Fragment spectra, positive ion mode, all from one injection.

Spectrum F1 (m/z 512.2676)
++++ (> 70 %)	126.0221 [C2H8NO3S+]
++ (10–30 %)	86.0965 [C5H12N+]	208.0640 [C7H14NO4S+]	476.2464 [C26H38NO5S+]	351.2313 [C24H31O2+]	323.2362 [C23H31O+]	147.1171 [C11H15+]	333.2213 [C24H29O+]
+ (≤ 10 %)	369.2430 [C24H33O3+]	145.1013 [C11H13+]	105.0710 [C8H9+]	448.2532 [C25H38NO4S+]	107.0855 [C8H11+]	81.0700 [C6H9+]	95.0855 [C7H11+]	494.2568 [C26H40NO6S+]	109.1012 [C8H13+]	159.1168 [C12H15+]	70.0654 [C4H8N+]	175.1117 [C12H15O+]	133.1014 [C10H13+]	93.0699 [C7H9+]
Best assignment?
Ion C26H42NO7S+, likely [M+H]+ of C26H41NO7S; structure open. Likely class: Steroids and steroid derivatives. RT 3.4 min.

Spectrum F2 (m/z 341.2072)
++++ (> 70 %)	182.1178 [C10H16NO2+]
+++ (30–70 %)	114.0551 [C5H8NO2+]
++ (10–30 %)	183.1213
+ (≤ 10 %)	86.0965 [C5H12N+]	295.2008 [C16H27N2O3+]	69.0701	126.0551	115.0586
Identity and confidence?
Ion C17H29N2O5+, likely [M+H]+ of C17H28N2O5; structure open. Likely class: Carboxylic acids and derivatives. RT 3.5 min.

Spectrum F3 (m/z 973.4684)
++++ (> 70 %)	371.2578 [C24H35O3+]
+++ (30–70 %)	353.2471 [C24H33O2+]
++ (10–30 %)	372.2611	335.2360 [C24H31O+]
+ (≤ 10 %)	354.2506	389.2682 [C24H37O4+]	336.2398	373.2684
Identity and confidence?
The ion is C48H77O16S2+. Likely class: Steroids and steroid derivatives. Another ion of the same compound would help confirm this. RT 3.7 min.

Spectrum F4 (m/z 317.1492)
++++ (> 70 %)	229.1333 [C14H17N2O+]
+++ (30–70 %)	289.1538 [C16H21N2O3+]	257.1280 [C15H17N2O2+]	271.1435 [C16H19N2O2+]	299.1382 [C17H19N2O3+]
++ (10–30 %)	230.1368	299.2356	253.1947	317.1481 [C17H21N2O4+ (precursor)]	255.1486 [C16H19N2O+]	290.1569	133.1013 [C10H13+]	271.2044
+ (≤ 10 %)	272.1480	258.1312	152.0706 [C8H10NO2+]	281.2253	300.1410	299.1988	107.0856 [C8H11+]	211.1480 [C16H19+]	147.1168 [C11H15+]
Best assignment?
The ion is C17H21N2O4+. RT 3.8 min.

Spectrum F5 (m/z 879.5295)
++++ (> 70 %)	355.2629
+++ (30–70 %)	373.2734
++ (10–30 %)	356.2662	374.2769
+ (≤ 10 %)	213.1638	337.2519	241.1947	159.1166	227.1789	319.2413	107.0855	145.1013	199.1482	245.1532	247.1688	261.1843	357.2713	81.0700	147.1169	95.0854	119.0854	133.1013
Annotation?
No annotation. RT 3.8 min.

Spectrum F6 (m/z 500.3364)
++++ (> 70 %)	500.3372 [C30H46NO5+ (precursor)]
++ (10–30 %)	59.0495 [C3H7O+]
+ (≤ 10 %)	117.0910 [C6H13O2+]	138.1278 [C9H16N+]	86.0965 [C5H12N+]	482.3275 [C30H44NO4+]	184.1339 [C10H18NO2+]	311.1999 [C21H27O2+]	105.0698 [C8H9+]	95.0855 [C7H11+]	133.1012 [C10H13+]	197.1328 [C15H17+]	107.0867	183.1167 [C14H15+]	121.1012 [C9H13+]	81.0699 [C6H9+]	159.1166 [C12H15+]	210.1439	250.1797 [C15H24NO2+]	109.1012 [C8H13+]	185.0959 [C13H13O+]	145.1013 [C11H13+]
Best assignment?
Precursor ion composition C30H46NO5+; no structure assigned. RT 3.9 min.

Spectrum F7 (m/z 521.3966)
++++ (> 70 %)	521.3955 [C30H53N2O5+ (precursor)]
+++ (30–70 %)	84.0808 [C5H10N+]	129.1023 [C6H13N2O+]	130.0864 [C6H12NO2+]	147.1152	503.3846 [C30H51N2O4+]
++ (10–30 %)	485.3762 [C30H49N2O3+]	398.2076	86.0964 [C5H12N+]	95.0854 [C7H11+]	121.1012 [C9H13+]	107.0856 [C8H11+]	109.1012 [C8H13+]	81.0699 [C6H9+]	504.3971	133.1013 [C10H13+]	126.0220	132.0657 [C5H10NO3+]	132.1018 [C6H14NO2+]	339.2683	159.1166 [C12H15+]	145.1012 [C11H13+]
Annotation?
Ion C30H53N2O5+, likely [M+H]+ of C30H52N2O5; structure open. Likely class: Steroids and steroid derivatives. RT 3.9 min.

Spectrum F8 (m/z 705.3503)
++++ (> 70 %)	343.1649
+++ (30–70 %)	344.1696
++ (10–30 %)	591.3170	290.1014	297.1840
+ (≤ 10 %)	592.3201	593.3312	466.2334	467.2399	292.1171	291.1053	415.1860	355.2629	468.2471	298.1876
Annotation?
No annotation. RT 4.0 min.

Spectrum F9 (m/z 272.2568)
++++ (> 70 %)	254.2475 [C16H32NO+]
++ (10–30 %)	255.2505	95.0855 [C7H11+]	81.0700 [C6H9+]	224.2374 [C15H30N+]	255.2109	67.0545 [C5H7+]	69.0702 [C5H9+]	236.2376 [C16H30N+]	109.1013 [C8H13+]
+ (≤ 10 %)	147.1173 [C11H15+]	56.0500 [C3H6N+]	93.0709 [C7H9+]	83.0856 [C6H11+]	149.0965	107.0868	57.0703 [C4H9+]	161.1349	121.1014 [C9H13+]	123.1169 [C9H15+]	55.0547 [C4H7+]	159.1190
What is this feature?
Ion C16H34NO2+, likely [M+H]+ of C16H33NO2; structure open. RT 4.6 min.

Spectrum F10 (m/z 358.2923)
++++ (> 70 %)	85.0284 [C4H5O2+]
+++ (30–70 %)	358.2947 [C20H40NO4+ (precursor)]
++ (10–30 %)	60.0812 [C3H10N+]
+ (≤ 10 %)	81.0700 [C6H9+]	95.0855 [C7H11+]	135.1170 [C10H15+]	161.1324 [C12H17+]	299.2213 [C17H31O4+]	109.1012 [C8H13+]	86.0317	107.0855 [C8H11+]	121.1012 [C9H13+]	147.1169 [C11H15+]	93.0698	149.1325	133.1014	215.1792	119.0856	221.1534	67.0545	105.0698	175.1484
Annotation?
The ion is C20H40NO4+. Likely class: Fatty Acyls. RT 4.9 min.

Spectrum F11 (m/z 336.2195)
++++ (> 70 %)	126.0220 [C2H8NO3S+]
++ (10–30 %)	95.0854 [C7H11+]	81.0700 [C6H9+]	57.0703 [C4H9+]	71.0857 [C5H11+]
+ (≤ 10 %)	67.0545 [C5H7+]	109.1012 [C8H13+]	139.0755	69.0701 [C5H9+]	93.0699 [C7H9+]	301.2152	85.1012 [C6H13+]	119.0857	105.0698	121.1012 [C9H13+]	133.1014	319.2318	107.0856 [C8H11+]	97.0648 [C6H9O+]	125.0599	131.0856	83.0856 [C6H11+]
Best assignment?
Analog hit: FA 14:1 amide of taurine | [M+H]+ | delta +2.0157 | +H2. Ion C16H34NO4S+, neutral C16H33NO4S. The scaffold is a hypothesis. RT 5.1 min.

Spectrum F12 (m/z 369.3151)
++++ (> 70 %)	149.0961 [C10H13O+]
+++ (30–70 %)	351.3042 [C26H39+]	161.1323 [C12H17+]	81.0700 [C6H9+]	95.0854 [C7H11+]
++ (10–30 %)	85.0284	113.0961 [C7H13O+]	109.1012 [C8H13+]	135.1170 [C10H15+]	215.1792 [C16H23+]	121.1012 [C9H13+]	147.1169 [C11H15+]	107.0855 [C8H11+]	369.3148 [C26H41O+ (precursor)]	189.1639 [C14H21+]	149.1324 [C11H17+]	201.1640 [C15H21+]	133.1012 [C10H13+]	175.1481 [C13H19+]	93.0698 [C7H9+]	187.1482 [C14H19+]	119.0855 [C9H11+]
What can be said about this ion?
The ion is C26H41O+. Likely class: Steroids and steroid derivatives. RT 5.1 min.

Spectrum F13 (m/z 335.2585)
++++ (> 70 %)	81.0700 [C6H9+]	95.0854 [C7H11+]	67.0545 [C5H7+]	105.0699 [C8H9+]
+++ (30–70 %)	301.2154 [C20H29O2+]	93.0698 [C7H9+]	131.0857 [C10H11+]	133.1013 [C10H13+]	107.0856 [C8H11+]	119.0856 [C9H11+]	109.1012 [C8H13+]	145.1013 [C11H13+]	121.1026	91.0542 [C7H7+]	303.2311 [C20H31O2+]	147.1169 [C11H15+]	123.1171 [C9H15+]	123.0805 [C8H11O+]	69.0701 [C5H9+]	79.0544 [C6H7+]	97.1011 [C7H13+]	71.0857 [C5H11+]
What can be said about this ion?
The ion is C21H35O3+. RT 5.2 min.

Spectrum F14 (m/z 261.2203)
++++ (> 70 %)	243.2105 [C18H27+]
+++ (30–70 %)	95.0855 [C7H11+]	81.0700 [C6H9+]
++ (10–30 %)	131.0856 [C10H11+]	244.2140	121.1013 [C9H13+]	173.1351	145.1014 [C11H13+]	135.1170 [C10H15+]	147.1169 [C11H15+]	109.1013 [C8H13+]	159.1169 [C12H15+]	67.0546 [C5H7+]	177.1639 [C13H21+]	133.1013 [C10H13+]	161.1323 [C12H17+]	107.0855 [C8H11+]	93.0700 [C7H9+]	187.1482 [C14H19+]	163.1481 [C12H19+]	119.0858 [C9H11+]	149.1329 [C11H17+]
What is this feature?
Lipid FA 18:3 (C18H30O2, [M+H-H2O]+), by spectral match. RT 5.3 min.

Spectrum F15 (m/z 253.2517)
++++ (> 70 %)	57.0703 [C4H9+]	71.0858 [C5H11+]	81.0700 [C6H9+]
+++ (30–70 %)	83.0856 [C6H11+]	95.0855 [C7H11+]	69.0701 [C5H9+]	141.1276 [C9H17O+]	67.0546 [C5H7+]	109.1012 [C8H13+]	123.1169 [C9H15+]	97.1012 [C7H13+]
++ (10–30 %)	55.0547 [C4H7+]	173.1324	253.2519 [C17H33O+ (precursor)]	111.1169 [C8H15+]	121.1013 [C9H13+]	219.2109 [C16H27+]	135.1169 [C10H15+]	85.1012 [C6H13+]	237.2211	149.1326	107.0858 [C8H11+]
Annotation?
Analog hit: FA 18:1 | [M+H]+ | delta -30.0106 | -CH2O. That gives C17H32O ([M+H]+). The scaffold is a hypothesis. RT 5.5 min.

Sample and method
Organism or sample type: Mus musculus
Mass spectrometer: Q-Exactive
Preparation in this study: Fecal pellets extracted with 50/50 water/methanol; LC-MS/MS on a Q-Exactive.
Material: feces
Genotype: LDLR knockout
Medium: high-fat diet
Setting: On counter
Latitude and longitude as deposited: 32.84 N, 117.26 W
Dose: 6 weeks
Time: collection 13
Treatment: room air control
Cage: 8
Extract: 50/50 water/methanol
Data set: Mouse Fecal Metabolites
Accession: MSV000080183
